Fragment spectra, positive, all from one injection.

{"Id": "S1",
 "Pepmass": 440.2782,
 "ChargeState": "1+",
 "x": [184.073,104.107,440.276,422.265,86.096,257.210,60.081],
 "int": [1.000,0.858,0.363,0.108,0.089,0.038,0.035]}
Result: lysophosphatidylcholine; LPC 12:0; C20H42NO7P; [M+H]+. RT 24.1 min.
Peaks:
86.096 C5H12N+
104.107 C5H14NO+
184.073 C5H15NO4P+
422.265 C20H41NO6P+ loss of H2O
440.276 C20H43NO7P+ (precursor)

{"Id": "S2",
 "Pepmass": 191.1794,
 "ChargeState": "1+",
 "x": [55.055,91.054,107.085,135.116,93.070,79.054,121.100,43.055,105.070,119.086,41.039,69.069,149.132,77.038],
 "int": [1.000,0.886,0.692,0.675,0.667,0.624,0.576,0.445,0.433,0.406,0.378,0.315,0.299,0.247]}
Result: The ion is C14H23+. RT 24.1 min.
Peaks:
41.039 C3H5+ loss of C11H18
43.055 C3H7+ loss of C11H16
55.055 C4H7+ loss of C10H16
69.069 C5H9+ loss of C9H14
77.038 C6H5+ loss of C8H18
79.054 C6H7+ loss of C8H16
91.054 C7H7+ loss of C7H16
93.070 C7H9+ loss of C7H14
105.070 C8H9+ loss of C6H14
107.085 C8H11+ loss of C6H12
119.086 C9H11+ loss of C5H12
121.100 C9H13+ loss of C5H10
135.116 C10H15+ loss of C4H8
149.132 C11H17+ loss of C3H6

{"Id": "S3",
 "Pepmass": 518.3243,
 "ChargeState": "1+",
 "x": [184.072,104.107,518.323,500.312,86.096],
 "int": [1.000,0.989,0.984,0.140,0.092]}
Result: LPC 18:3, C26H48NO7P, [M+H]+; lysophosphatidylcholine by its class-specific fragments. Double-bond position and branching are not determined. RT 24.1 min.
Peaks:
86.096 C5H12N+
104.107 C5H14NO+
184.072 C5H15NO4P+
500.312 C26H47NO6P+ loss of H2O
518.323 C26H49NO7P+ (precursor)

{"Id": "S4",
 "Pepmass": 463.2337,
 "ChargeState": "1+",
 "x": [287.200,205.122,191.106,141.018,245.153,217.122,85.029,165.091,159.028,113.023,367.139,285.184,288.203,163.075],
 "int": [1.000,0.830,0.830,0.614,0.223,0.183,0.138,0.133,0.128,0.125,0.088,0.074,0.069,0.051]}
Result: The ion is C25H35O8+. RT 24.4 min.
Peaks:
85.029 C4H5O2+
113.023 C5H5O3+
141.018 C6H5O4+
159.028 C6H7O5+
163.075 C10H11O2+
165.091 C10H13O2+
191.106 C12H15O2+
205.122 C13H17O2+
217.122 C14H17O2+
245.153 C16H21O2+
285.184 C19H25O2+ loss of C6H10O6
287.200 C19H27O2+ loss of C6H8O6
367.139 C18H23O8+ loss of C7H12

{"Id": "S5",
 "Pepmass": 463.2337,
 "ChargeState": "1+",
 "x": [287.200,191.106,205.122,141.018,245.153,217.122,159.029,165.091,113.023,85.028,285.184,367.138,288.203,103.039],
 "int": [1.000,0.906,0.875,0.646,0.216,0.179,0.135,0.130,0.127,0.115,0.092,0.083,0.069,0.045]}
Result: The ion is C25H35O8+. RT 24.4 min.
Peaks:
85.028 C4H5O2+
103.039 C4H7O3+
113.023 C5H5O3+
141.018 C6H5O4+
159.029 C6H7O5+
165.091 C10H13O2+
191.106 C12H15O2+
205.122 C13H17O2+
217.122 C14H17O2+
245.153 C16H21O2+
285.184 C19H25O2+ loss of C6H10O6
287.200 C19H27O2+ loss of C6H8O6
367.138 C18H23O8+ loss of C7H12

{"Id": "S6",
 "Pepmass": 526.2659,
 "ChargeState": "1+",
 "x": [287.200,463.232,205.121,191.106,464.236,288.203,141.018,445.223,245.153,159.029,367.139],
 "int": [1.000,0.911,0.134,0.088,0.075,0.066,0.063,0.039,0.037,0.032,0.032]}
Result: Ion C26H40NO10+, likely [M+NH4]+ of C26H36O10; structure open. Likely class: Prenol lipids. RT 24.5 min.
Peaks:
141.018 C6H5O4+
191.106 C12H15O2+
205.121 C13H17O2+
287.200 C19H27O2+
463.232 C25H35O8+ loss of CH5NO2

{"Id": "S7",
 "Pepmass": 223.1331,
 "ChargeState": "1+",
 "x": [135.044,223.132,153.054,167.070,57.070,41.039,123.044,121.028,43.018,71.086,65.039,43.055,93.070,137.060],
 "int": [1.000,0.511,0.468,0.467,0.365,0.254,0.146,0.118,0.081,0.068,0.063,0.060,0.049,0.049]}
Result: The ion is C13H19O3+. RT 24.5 min.
Peaks:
41.039 C3H5+ loss of C10H14O3
43.018 C2H3O+ loss of C11H16O2
43.055 C3H7+ loss of C10H12O3
57.070 C4H9+ loss of C9H10O3
65.039 C5H5+ loss of C8H14O3
71.086 C5H11+ loss of C8H8O3
93.070 C7H9+ loss of C6H10O3
121.028 C7H5O2+ loss of C6H14O
123.044 C7H7O2+ loss of C6H12O
135.044 C8H7O2+ loss of C5H12O
137.060 C8H9O2+ loss of C5H10O
153.054 C8H9O3+ loss of C5H10
167.070 C9H11O3+ loss of C4H8
223.132 C13H19O3+ (precursor)

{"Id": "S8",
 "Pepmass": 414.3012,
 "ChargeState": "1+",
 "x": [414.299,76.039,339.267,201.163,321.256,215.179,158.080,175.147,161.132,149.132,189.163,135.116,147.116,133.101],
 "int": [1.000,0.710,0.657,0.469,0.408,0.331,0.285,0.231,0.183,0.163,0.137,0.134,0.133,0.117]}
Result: The ion is C26H40NO3+. Likely class: Steroids and steroid derivatives. May be an in-source fragment. RT 24.6 min.
Peaks:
76.039 C2H6NO2+
133.101 C10H13+
135.116 C10H15+
147.116 C11H15+
149.132 C11H17+
158.080 C7H12NO3+
161.132 C12H17+
175.147 C13H19+
189.163 C14H21+
201.163 C15H21+
215.179 C16H23+ loss of C10H17NO3
321.256 C24H33+ loss of C2H7NO3
339.267 C24H35O+ loss of C2H5NO2
414.299 C26H40NO3+ (precursor)

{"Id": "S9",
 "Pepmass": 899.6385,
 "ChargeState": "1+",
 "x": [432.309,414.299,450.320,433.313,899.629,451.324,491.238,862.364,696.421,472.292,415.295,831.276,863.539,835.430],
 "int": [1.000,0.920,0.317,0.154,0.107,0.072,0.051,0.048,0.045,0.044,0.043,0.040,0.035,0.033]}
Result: The ion is C52H87N2O10+. Likely class: Steroids and steroid derivatives. RT 24.7 min.
Peaks:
414.299 C26H40NO3+
415.295 C25H39N2O3+
432.309 C26H42NO4+
450.320 C26H44NO5+
899.629 C52H87N2O10+ (precursor)

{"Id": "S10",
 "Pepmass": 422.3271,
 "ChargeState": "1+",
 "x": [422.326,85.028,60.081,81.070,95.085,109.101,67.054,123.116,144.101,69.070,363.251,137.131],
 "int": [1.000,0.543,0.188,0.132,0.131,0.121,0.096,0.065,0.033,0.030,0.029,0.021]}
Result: CAR 18:3, C25H43NO4, [M+H]+; acylcarnitine by its class-specific fragments. RT 24.7 min.
Peaks:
60.081 C3H10N+
67.054 C5H7+
69.070 C5H9+
81.070 C6H9+
85.028 C4H5O2+
95.085 C7H11+
109.101 C8H13+
123.116 C9H15+
144.101 C7H14NO2+
363.251 C22H35O4+ loss of C3H9N
422.326 C25H44NO4+ (precursor)

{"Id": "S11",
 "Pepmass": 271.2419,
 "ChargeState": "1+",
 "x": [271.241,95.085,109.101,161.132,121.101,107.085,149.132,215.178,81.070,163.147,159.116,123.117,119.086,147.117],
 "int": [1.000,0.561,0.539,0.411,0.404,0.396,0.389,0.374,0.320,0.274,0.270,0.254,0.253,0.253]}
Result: The ion is C20H31+. RT 24.8 min.
Peaks:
81.070 C6H9+ loss of C14H22
95.085 C7H11+ loss of C13H20
107.085 C8H11+ loss of C12H20
109.101 C8H13+ loss of C12H18
119.086 C9H11+ loss of C11H20
121.101 C9H13+ loss of C11H18
123.117 C9H15+ loss of C11H16
147.117 C11H15+ loss of C9H16
149.132 C11H17+ loss of C9H14
159.116 C12H15+ loss of C8H16
161.132 C12H17+ loss of C8H14
163.147 C12H19+ loss of C8H12
215.178 C16H23+ loss of C4H8
271.241 C20H31+ (precursor)

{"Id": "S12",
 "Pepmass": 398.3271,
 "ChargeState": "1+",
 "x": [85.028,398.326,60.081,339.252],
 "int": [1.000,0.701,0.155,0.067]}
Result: acylcarnitine; CAR 16:1; C23H43NO4; [M+H]+. The chain is known only by its carbons and double bonds. RT 24.9 min.
Peaks:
60.081 C3H10N+
85.028 C4H5O2+
339.252 C20H35O4+ loss of C3H9N
398.326 C23H44NO4+ (precursor)

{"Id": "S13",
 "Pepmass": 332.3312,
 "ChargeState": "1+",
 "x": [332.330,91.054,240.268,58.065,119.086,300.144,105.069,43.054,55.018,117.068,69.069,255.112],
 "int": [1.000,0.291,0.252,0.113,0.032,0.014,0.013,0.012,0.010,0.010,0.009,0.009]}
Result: Benzyl-dimethyl-tetradecylammonium, CCCCCCCCCCCCCC[N+](C)(C)Cc1ccccc1 or a close isomer (C23H42N, [M]+). Likely class: Benzene and substituted derivatives. RT 24.9 min.
Peaks:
43.054 C3H7+
58.065 C3H8N+
91.054 C7H7+
105.069 C8H9+
119.086 C9H11+
240.268 C16H34N+ loss of C7H8
332.330 C23H42N+ (precursor)
Possible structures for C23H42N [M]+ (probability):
Benzyl-dimethyl-tetradecylammonium, CCCCCCCCCCCCCC[N+](C)(C)Cc1ccccc1 0.93
none of these 0.07

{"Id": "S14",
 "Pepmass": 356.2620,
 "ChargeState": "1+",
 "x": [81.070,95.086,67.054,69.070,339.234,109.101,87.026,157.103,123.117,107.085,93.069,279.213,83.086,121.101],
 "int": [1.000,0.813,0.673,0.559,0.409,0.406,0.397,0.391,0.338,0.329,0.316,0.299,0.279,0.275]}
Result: The ion is best explained as C20H38NO2S+. RT 24.9 min.
Peaks:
67.054 C5H7+
69.070 C5H9+
81.070 C6H9+
83.086 C6H11+
87.026 C4H7S+
93.069 C7H9+
95.086 C7H11+
107.085 C8H11+
109.101 C8H13+
121.101 C9H13+
123.117 C9H15+
157.103 C9H17S+ loss of C11H21NO2
279.213 C18H31S+ loss of C2H7NO2
339.234 C20H35O2S+ loss of NH3

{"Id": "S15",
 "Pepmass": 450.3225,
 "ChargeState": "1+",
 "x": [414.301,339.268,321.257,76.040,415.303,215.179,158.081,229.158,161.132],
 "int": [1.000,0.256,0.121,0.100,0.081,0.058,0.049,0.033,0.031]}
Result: Glycoursodeoxycholic acid, CC(CCC(=O)NCC(=O)O)C1CCC2C3C(O)CC4CC(O)CCC4(C)C3CCC12C or a close isomer (C26H43NO5, [M+H]+). Likely class: Steroids and steroid derivatives. RT 25.0 min.
Peaks:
76.040 C2H6NO2+
158.081 C7H12NO3+
215.179 C16H23+
321.257 C24H33+ loss of C2H11NO5
339.268 C24H35O+ loss of C2H9NO4
414.301 C26H40NO3+ loss of 2 H2O
Possible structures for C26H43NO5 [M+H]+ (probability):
glycodeoxycholic acid, CC(CCC(=O)NCC(=O)O)C1CCC2C3CCC4CC(O)CCC4(C)C3CC(O)C12C 0.30
Glycoursodeoxycholic acid, CC(CCC(=O)NCC(=O)O)C1CCC2C3C(O)CC4CC(O)CCC4(C)C3CCC12C 0.11
none of these 0.59

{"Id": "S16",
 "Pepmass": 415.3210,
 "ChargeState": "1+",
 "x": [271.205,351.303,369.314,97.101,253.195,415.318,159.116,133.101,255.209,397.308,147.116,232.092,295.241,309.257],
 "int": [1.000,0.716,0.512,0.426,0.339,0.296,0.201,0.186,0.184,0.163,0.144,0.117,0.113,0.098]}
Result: The ion is C27H43O3+. RT 25.2 min.
Peaks:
97.101 C7H13+
133.101 C10H13+
147.116 C11H15+
159.116 C12H15+
253.195 C19H25+ loss of C8H18O3
271.205 C19H27O+ loss of C8H16O2
295.241 C22H31+ loss of C5H12O3
309.257 C23H33+ loss of C4H10O3
351.303 C26H39+ loss of CH2O2 + H2O
369.314 C26H41O+ loss of CH2O2
397.308 C27H41O2+ loss of H2O
415.318 C27H43O3+ (precursor)

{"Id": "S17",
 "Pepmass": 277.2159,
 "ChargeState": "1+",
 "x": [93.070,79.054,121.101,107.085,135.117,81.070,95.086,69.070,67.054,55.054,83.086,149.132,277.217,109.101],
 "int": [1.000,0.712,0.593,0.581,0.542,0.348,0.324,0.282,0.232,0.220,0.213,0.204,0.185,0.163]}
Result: The ion is C18H29O2+. RT 25.4 min.
Peaks:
55.054 C4H7+
67.054 C5H7+
69.070 C5H9+
79.054 C6H7+ loss of C12H22O2
81.070 C6H9+ loss of C12H20O2
83.086 C6H11+ loss of C12H18O2
93.070 C7H9+ loss of C11H20O2
95.086 C7H11+ loss of C11H18O2
107.085 C8H11+ loss of C10H18O2
109.101 C8H13+ loss of C10H16O2
121.101 C9H13+ loss of C9H16O2
135.117 C10H15+ loss of C8H14O2
149.132 C11H17+ loss of C7H12O2
277.217 C18H29O2+ (precursor)

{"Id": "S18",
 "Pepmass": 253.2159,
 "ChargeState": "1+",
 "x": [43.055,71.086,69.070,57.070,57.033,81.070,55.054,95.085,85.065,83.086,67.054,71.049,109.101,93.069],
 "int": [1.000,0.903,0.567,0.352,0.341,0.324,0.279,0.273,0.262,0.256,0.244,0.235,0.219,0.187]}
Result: The ion is C16H29O2+. RT 25.5 min.
Peaks:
43.055 C3H7+
55.054 C4H7+ loss of C12H22O2
57.033 C3H5O+ loss of C13H24O
57.070 C4H9+ loss of C12H20O2
67.054 C5H7+ loss of C11H22O2
69.070 C5H9+ loss of C11H20O2
71.049 C4H7O+ loss of C12H22O
71.086 C5H11+ loss of C11H18O2
81.070 C6H9+ loss of C10H20O2
83.086 C6H11+ loss of C10H18O2
85.065 C5H9O+ loss of C11H20O
93.069 C7H9+ loss of C9H20O2
95.085 C7H11+ loss of C9H18O2
109.101 C8H13+ loss of C8H16O2

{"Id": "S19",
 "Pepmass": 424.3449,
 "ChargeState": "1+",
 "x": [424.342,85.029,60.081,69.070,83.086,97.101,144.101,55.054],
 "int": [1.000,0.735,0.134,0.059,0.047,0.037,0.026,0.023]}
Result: The ion is C25H46NO4+. Likely class: Fatty Acyls. RT 25.5 min.
Peaks:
60.081 C3H10N+
69.070 C5H9+
83.086 C6H11+
85.029 C4H5O2+
97.101 C7H13+
424.342 C25H46NO4+ (precursor)

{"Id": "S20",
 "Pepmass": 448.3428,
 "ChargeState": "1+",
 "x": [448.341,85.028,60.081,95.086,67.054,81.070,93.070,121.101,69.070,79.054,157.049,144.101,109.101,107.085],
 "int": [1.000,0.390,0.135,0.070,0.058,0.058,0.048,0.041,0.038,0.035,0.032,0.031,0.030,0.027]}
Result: C27H45NO4, seen as [M+H]+: CAR 20:4. The chain is known only by its carbons and double bonds. Class: acylcarnitine. RT 25.6 min.
Peaks:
60.081 C3H10N+
67.054 C5H7+
69.070 C5H9+
79.054 C6H7+
81.070 C6H9+
85.028 C4H5O2+
93.070 C7H9+
95.086 C7H11+
107.085 C8H11+
109.101 C8H13+
121.101 C9H13+
144.101 C7H14NO2+
157.049 C7H9O4+
448.341 C27H46NO4+ (precursor)

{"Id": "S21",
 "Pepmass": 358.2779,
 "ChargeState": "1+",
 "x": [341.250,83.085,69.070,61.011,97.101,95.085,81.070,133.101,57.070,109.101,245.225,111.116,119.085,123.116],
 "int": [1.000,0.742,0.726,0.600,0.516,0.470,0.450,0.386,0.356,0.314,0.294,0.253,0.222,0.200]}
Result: Ion C20H40NO2S+; neutral C20H39NO2S, RDBE 2; structure open. RT 25.8 min.
Peaks:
57.070 C4H9+
61.011 C2H5S+
69.070 C5H9+
81.070 C6H9+
83.085 C6H11+
95.085 C7H11+
97.101 C7H13+
109.101 C8H13+
111.116 C8H15+
119.085 C9H11+
123.116 C9H15+
133.101 C10H13+
245.225 C18H29+ loss of C2H11NO2S
341.250 C20H37O2S+ loss of NH3

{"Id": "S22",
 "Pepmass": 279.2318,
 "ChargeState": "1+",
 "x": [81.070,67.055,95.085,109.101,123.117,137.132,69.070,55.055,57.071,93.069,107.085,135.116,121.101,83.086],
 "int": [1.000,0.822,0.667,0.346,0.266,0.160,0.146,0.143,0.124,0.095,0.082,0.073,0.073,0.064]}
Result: The ion is C18H31O2+. Likely class: Fatty Acyls. RT 25.9 min.
Peaks:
55.055 C4H7+
57.071 C4H9+
67.055 C5H7+
69.070 C5H9+
81.070 C6H9+ loss of C12H22O2
83.086 C6H11+ loss of C12H20O2
93.069 C7H9+ loss of C11H22O2
95.085 C7H11+ loss of C11H20O2
107.085 C8H11+ loss of C10H20O2
109.101 C8H13+ loss of C10H18O2
121.101 C9H13+ loss of C9H18O2
123.117 C9H15+ loss of C9H16O2
135.116 C10H15+ loss of C8H16O2
137.132 C10H17+ loss of C8H14O2

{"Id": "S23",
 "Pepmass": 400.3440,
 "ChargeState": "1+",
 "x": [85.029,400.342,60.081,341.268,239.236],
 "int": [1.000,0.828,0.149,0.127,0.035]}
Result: The ion is C23H46NO4+. Likely class: Fatty Acyls. RT 26.0 min.
Peaks:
60.081 C3H10N+
85.029 C4H5O2+
341.268 C20H37O4+ loss of C3H9N
400.342 C23H46NO4+ (precursor)

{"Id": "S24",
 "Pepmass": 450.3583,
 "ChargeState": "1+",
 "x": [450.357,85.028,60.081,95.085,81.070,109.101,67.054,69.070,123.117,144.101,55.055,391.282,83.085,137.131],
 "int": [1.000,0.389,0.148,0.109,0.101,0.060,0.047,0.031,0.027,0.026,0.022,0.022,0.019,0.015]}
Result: Fragments are those of a acylcarnitine. Mass fits CAR 20:3, C27H47NO4, as [M+H]+. RT 26.2 min.
Peaks:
55.055 C4H7+
60.081 C3H10N+
67.054 C5H7+
69.070 C5H9+
81.070 C6H9+
83.085 C6H11+
85.028 C4H5O2+
95.085 C7H11+
109.101 C8H13+
123.117 C9H15+
144.101 C7H14NO2+
391.282 C24H39O4+ loss of C3H9N
450.357 C27H48NO4+ (precursor)

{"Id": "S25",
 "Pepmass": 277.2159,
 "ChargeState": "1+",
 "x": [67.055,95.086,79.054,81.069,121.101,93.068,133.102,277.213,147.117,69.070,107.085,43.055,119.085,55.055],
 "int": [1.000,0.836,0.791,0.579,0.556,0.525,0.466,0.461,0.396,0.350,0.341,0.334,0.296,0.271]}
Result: The ion is C18H29O2+. RT 26.2 min.
Peaks:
43.055 C3H7+
55.055 C4H7+
67.055 C5H7+
69.070 C5H9+
79.054 C6H7+ loss of C12H22O2
81.069 C6H9+ loss of C12H20O2
95.086 C7H11+ loss of C11H18O2
107.085 C8H11+ loss of C10H18O2
119.085 C9H11+ loss of C9H18O2
121.101 C9H13+ loss of C9H16O2
133.102 C10H13+ loss of C8H16O2
147.117 C11H15+ loss of C7H14O2
277.213 C18H29O2+ (precursor)

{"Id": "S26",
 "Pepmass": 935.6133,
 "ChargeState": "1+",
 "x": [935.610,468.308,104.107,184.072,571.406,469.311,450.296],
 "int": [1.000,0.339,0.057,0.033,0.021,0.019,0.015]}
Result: The ion is C44H93N2O14P2+. RT 26.4 min.
Peaks:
104.107 C5H14NO+
184.072 C5H15NO4P+
450.296 C22H45NO6P+
935.610 C44H93N2O14P2+ (precursor)

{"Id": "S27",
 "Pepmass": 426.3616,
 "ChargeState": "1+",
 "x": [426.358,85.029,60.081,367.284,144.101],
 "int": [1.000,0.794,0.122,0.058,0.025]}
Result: The ion is C25H48NO4+. Likely class: Fatty Acyls. RT 26.5 min.
Peaks:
60.081 C3H10N+
85.029 C4H5O2+
367.284 C22H39O4+ loss of C3H9N
426.358 C25H48NO4+ (precursor)

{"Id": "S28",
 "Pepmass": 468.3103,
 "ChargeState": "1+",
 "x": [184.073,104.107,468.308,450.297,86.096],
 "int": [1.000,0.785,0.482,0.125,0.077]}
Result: [M+H]+ of LPC 14:0, C22H46NO7P (rule-based lipid annotation). RT 26.5 min.
Peaks:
86.096 C5H12N+
104.107 C5H14NO+
184.073 C5H15NO4P+
450.297 C22H45NO6P+ loss of H2O
468.308 C22H47NO7P+ (precursor)

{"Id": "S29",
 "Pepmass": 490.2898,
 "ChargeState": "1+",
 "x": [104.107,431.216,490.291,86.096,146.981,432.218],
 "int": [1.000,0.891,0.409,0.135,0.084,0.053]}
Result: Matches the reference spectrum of LPC 14:0: C22H46NO7P, ion [M+Na]+. The spectrum gives chain length, not branching or attachment site. RT 26.5 min.
Peaks:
86.096 C5H12N+
104.107 C5H14NO+
146.981 C2H5NaO4P+
431.216 C19H37NaO7P+ loss of C3H9N
490.291 C22H46NNaO7P+ (precursor)

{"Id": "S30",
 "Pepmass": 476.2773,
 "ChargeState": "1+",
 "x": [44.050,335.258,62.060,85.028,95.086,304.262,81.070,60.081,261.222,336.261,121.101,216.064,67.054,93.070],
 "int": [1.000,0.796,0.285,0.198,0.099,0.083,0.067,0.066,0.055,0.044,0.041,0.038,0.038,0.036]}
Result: Level 3: LPE 18:3 | C23H42NO7P | [M+H]+. The chain is known only by its carbons and double bonds. RT 26.7 min.
Peaks:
44.050 C2H6N+
62.060 C2H8NO+
81.070 C6H9+
85.028 C4H5O2+
95.086 C7H11+
121.101 C9H13+
261.222 C18H29O+
304.262 C20H34NO+ loss of C3H9O6P
335.258 C21H35O3+ loss of C2H8NO4P

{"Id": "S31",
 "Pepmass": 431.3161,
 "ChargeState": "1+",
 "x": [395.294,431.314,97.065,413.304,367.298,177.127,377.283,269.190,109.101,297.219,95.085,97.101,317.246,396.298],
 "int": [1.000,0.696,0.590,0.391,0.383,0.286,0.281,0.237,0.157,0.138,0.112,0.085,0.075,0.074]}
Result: [M+H]+ of C27H42O4; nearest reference CC(CCCC(C)C1CCC2C3C(O)CC4=CC(=O)CCC4(C)C3CCC12C)C(=O)O, or a close isomer. Class: Lipids and lipid-like molecules / Steroids and steroid derivatives. RT 27.0 min.
Peaks:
95.085 C7H11+
97.065 C6H9O+
109.101 C8H13+
177.127 C12H17O+
269.190 C19H25O+ loss of C8H18O3
297.219 C21H29O+ loss of C6H14O3
317.246 C21H33O2+ loss of C6H10O2
367.298 C26H39O+ loss of CH2O2 + H2O
377.283 C27H37O+ loss of 3 H2O
395.294 C27H39O2+ loss of 2 H2O
413.304 C27H41O3+ loss of H2O
431.314 C27H43O4+ (precursor)

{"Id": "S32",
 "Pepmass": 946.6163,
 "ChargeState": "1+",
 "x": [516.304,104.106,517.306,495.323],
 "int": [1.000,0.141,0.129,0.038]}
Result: No confident match or formula. RT 27.0 min.

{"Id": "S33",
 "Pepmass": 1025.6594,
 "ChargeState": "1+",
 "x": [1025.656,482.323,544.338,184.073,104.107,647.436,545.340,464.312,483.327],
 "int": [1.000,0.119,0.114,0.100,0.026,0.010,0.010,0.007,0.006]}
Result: Unknown. RT 27.3 min.

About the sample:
Source: Homo sapiens
Mass spectrometer: 6545 Q-TOF LC/MS
Project: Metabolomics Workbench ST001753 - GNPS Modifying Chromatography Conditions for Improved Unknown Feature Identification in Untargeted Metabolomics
